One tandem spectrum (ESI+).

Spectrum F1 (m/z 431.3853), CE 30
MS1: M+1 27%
  57.0703 Th / 72 [C4H9+]
  67.0546 Th / 93 [C5H7+]
  81.0701 Th / 100 [C6H9+]
  95.0858 Th / 82 [C7H11+]
  97.1013 Th / 54 [C7H13+]
  131.0858 Th / 48 [C10H11+]
  228.1968 Th / 100 [C13H26NO2+]
Best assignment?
Formula only (level 4): ion C24H51N2O4+; adduct uncertain. Elutes at 14.2 min.

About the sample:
MS platform: Thermo Q Exactive Plus Orbitrap
Method: HILIC, positive mode
Run type: pooled QC
Sample: material: Jejunum
Study: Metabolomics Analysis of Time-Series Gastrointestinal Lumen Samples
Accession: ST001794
